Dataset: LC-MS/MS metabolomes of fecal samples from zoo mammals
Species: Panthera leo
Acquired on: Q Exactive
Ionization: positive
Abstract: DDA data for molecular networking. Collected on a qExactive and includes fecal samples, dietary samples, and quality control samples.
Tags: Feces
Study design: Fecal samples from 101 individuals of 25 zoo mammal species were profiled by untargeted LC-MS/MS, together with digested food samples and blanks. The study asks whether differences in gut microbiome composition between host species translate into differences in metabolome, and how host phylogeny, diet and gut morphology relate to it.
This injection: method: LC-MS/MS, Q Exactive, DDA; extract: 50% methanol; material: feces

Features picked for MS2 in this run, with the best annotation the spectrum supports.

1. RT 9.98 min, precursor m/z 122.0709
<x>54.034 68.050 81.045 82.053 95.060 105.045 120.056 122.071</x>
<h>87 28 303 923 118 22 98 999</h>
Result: Composition C6H8N3+; not identified further.
Fragment ions: 122.071: precursor; 95.060: C5H7N2+; 81.045: C4H5N2+; 54.034: C3H4N+

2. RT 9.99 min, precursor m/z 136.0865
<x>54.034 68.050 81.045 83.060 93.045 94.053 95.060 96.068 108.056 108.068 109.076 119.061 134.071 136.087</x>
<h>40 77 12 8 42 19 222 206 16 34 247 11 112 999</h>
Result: Composition C7H10N3+; not identified further.
Fragment ions: 136.087: precursor; 119.061: C7H7N2+; 109.076: C6H9N2+; 108.068: C6H8N2+•; 108.056: C5H6N3+; 95.060: C5H7N2+; 93.045: C5H5N2+; 81.045: C4H5N2+; 68.050: C4H6N+; 54.034: C3H4N+

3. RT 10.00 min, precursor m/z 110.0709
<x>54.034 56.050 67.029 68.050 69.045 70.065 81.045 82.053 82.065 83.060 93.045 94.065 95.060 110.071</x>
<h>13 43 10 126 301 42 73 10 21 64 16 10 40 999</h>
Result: Composition C5H8N3+; not identified further.
Fragment ions: 110.071: precursor; 93.045: C5H5N2+; 83.060: C4H7N2+; 81.045: C4H5N2+; 70.065: C4H8N+; 69.045: C3H5N2+; 68.050: C4H6N+; 56.050: C3H6N+; 54.034: C3H4N+

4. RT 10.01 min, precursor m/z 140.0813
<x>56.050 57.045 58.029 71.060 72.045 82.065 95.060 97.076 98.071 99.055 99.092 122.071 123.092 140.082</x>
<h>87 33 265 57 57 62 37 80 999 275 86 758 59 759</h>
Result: Composition C6H10N3O+; not identified further.
Fragment ions: 140.082: precursor; 122.071: C6H8N3+; 99.055: C4H7N2O+; 98.071: C4H8N3+; 97.076: C5H9N2+; 82.065: C5H8N+; 72.045: C3H6NO+; 71.060: C3H7N2+; 58.029: C2H4NO+; 56.050: C3H6N+

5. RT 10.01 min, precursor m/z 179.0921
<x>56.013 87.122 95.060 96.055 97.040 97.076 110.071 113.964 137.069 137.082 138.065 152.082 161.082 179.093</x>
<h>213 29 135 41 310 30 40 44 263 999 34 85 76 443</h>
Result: Best ion formula, uncertain: C8H11N4O+.
Fragment ions: 179.093: precursor; 161.082: C8H9N4+; 152.082: C7H10N3O+; 137.082: C6H9N4+; 97.040: C4H5N2O+; 96.055: C4H6N3+; 95.060: C5H7N2+; 56.013: C2H2NO+

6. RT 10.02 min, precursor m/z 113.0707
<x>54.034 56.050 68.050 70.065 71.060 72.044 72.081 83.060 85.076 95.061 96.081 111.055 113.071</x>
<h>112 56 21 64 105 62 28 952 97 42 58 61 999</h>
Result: Composition C5H9N2O+; not identified further.
Fragment ions: 113.071: precursor; 95.061: C5H7N2+; 85.076: C4H9N2+; 83.060: C4H7N2+; 72.044: C3H6NO+; 71.060: C3H7N2+; 70.065: C4H8N+; 56.050: C3H6N+; 54.034: C3H4N+

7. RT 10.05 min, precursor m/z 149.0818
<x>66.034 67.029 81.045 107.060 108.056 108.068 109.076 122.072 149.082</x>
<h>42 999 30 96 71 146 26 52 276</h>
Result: Composition C7H9N4+; not identified further.
Fragment ions: 149.082: precursor; 122.072: C6H8N3+; 108.068: C6H8N2+•; 108.056: C5H6N3+; 107.060: C6H7N2+; 67.029: C3H3N2+; 66.034: C4H4N+

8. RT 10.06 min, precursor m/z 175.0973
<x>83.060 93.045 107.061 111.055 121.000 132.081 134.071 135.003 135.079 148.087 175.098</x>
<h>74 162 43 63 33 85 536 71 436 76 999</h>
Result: Composition C9H11N4+; not identified further.
Fragment ions: 175.098: precursor; 148.087: C8H10N3+; 135.079: C7H9N3+•; 134.071: C7H8N3+; 107.061: C6H7N2+; 93.045: C5H5N2+; 83.060: C4H7N2+

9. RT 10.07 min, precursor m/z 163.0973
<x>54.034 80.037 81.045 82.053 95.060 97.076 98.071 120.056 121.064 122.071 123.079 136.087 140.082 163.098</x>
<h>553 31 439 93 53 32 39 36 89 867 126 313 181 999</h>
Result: Composition C8H11N4+; not identified further.
Fragment ions: 163.098: precursor; 136.087: C7H10N3+; 123.079: C6H9N3+•; 122.071: C6H8N3+; 121.064: C6H7N3+•; 120.056: C6H6N3+; 98.071: C4H8N3+; 95.060: C5H7N2+; 81.045: C4H5N2+; 54.034: C3H4N+

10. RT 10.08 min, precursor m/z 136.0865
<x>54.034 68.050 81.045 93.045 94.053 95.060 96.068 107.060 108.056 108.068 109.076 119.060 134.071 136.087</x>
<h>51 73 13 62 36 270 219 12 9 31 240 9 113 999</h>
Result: Composition C7H10N3+; not identified further.
Fragment ions: 136.087: precursor; 109.076: C6H9N2+; 108.068: C6H8N2+•; 107.060: C6H7N2+; 95.060: C5H7N2+; 94.053: C5H6N2+•; 93.045: C5H5N2+; 81.045: C4H5N2+; 68.050: C4H6N+; 54.034: C3H4N+

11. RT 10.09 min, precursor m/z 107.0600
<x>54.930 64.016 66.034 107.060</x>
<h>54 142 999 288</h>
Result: Composition C6H7N2+; not identified further.
Fragment ions: 107.060: precursor; 66.034: C4H4N+

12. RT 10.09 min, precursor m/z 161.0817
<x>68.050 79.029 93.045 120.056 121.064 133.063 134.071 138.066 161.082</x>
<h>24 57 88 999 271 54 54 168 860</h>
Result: Composition C8H9N4+; not identified further.
Fragment ions: 161.082: precursor; 134.071: C7H8N3+; 121.064: C6H7N3+•; 120.056: C6H6N3+; 93.045: C5H5N2+; 79.029: C4H3N2+

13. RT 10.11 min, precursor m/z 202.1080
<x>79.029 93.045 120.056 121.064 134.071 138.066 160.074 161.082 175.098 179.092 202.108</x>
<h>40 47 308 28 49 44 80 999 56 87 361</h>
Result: Composition C10H12N5+; not identified further.
Fragment ions: 202.108: precursor; 175.098: C9H11N4+; 161.082: C8H9N4+; 134.071: C7H8N3+; 120.056: C6H6N3+; 93.045: C5H5N2+; 79.029: C4H3N2+

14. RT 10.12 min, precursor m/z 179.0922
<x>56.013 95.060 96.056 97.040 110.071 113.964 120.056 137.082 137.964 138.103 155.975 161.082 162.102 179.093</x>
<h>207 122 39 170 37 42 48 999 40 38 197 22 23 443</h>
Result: Best ion formula, uncertain: C8H11N4O+.
Fragment ions: 179.093: precursor; 137.082: C6H9N4+; 120.056: C6H6N3+; 97.040: C4H5N2O+; 95.060: C5H7N2+; 56.013: C2H2NO+

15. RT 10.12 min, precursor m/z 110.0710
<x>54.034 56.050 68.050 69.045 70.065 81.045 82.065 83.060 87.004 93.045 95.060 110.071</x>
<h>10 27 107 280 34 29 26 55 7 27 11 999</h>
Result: Composition C5H8N3+; not identified further.
Fragment ions: 110.071: precursor; 93.045: C5H5N2+; 83.060: C4H7N2+; 81.045: C4H5N2+; 70.065: C4H8N+; 69.045: C3H5N2+; 68.050: C4H6N+; 56.050: C3H6N+

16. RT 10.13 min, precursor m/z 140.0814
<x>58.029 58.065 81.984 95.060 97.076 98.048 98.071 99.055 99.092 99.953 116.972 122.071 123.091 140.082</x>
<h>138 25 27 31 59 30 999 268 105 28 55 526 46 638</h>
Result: Composition C6H10N3O+; not identified further.
Fragment ions: 140.082: precursor; 122.071: C6H8N3+; 99.055: C4H7N2O+; 98.071: C4H8N3+; 97.076: C5H9N2+; 58.029: C2H4NO+

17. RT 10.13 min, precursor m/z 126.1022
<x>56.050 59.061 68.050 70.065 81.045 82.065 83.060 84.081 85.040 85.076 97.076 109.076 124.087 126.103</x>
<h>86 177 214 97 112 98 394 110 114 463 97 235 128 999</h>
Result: Composition C6H12N3+; not identified further.
Fragment ions: 126.103: precursor; 109.076: C6H9N2+; 97.076: C5H9N2+; 85.076: C4H9N2+; 84.081: C5H10N+; 83.060: C4H7N2+; 82.065: C5H8N+; 81.045: C4H5N2+; 70.065: C4H8N+; 68.050: C4H6N+; 59.061: C2H7N2+; 56.050: C3H6N+

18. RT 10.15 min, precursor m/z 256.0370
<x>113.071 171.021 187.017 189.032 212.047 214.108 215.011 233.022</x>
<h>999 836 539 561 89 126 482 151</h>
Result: No confident match or formula.

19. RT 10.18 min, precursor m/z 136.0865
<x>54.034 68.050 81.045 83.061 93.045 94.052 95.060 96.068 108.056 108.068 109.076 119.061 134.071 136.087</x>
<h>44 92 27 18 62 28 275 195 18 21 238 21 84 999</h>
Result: Composition C7H10N3+; not identified further.
Fragment ions: 136.087: precursor; 119.061: C7H7N2+; 109.076: C6H9N2+; 108.056: C5H6N3+; 95.060: C5H7N2+; 94.052: C5H6N2+•; 93.045: C5H5N2+; 83.061: C4H7N2+; 81.045: C4H5N2+; 68.050: C4H6N+; 54.034: C3H4N+

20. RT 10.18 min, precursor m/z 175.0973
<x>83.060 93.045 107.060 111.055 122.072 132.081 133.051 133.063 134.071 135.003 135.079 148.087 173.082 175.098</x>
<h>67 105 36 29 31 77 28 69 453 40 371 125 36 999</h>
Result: Composition C9H11N4+; not identified further.
Fragment ions: 175.098: precursor; 148.087: C8H10N3+; 135.079: C7H9N3+•; 134.071: C7H8N3+; 133.063: C7H7N3+•; 133.051: C6H5N4+; 122.072: C6H8N3+; 107.060: C6H7N2+; 93.045: C5H5N2+; 83.060: C4H7N2+
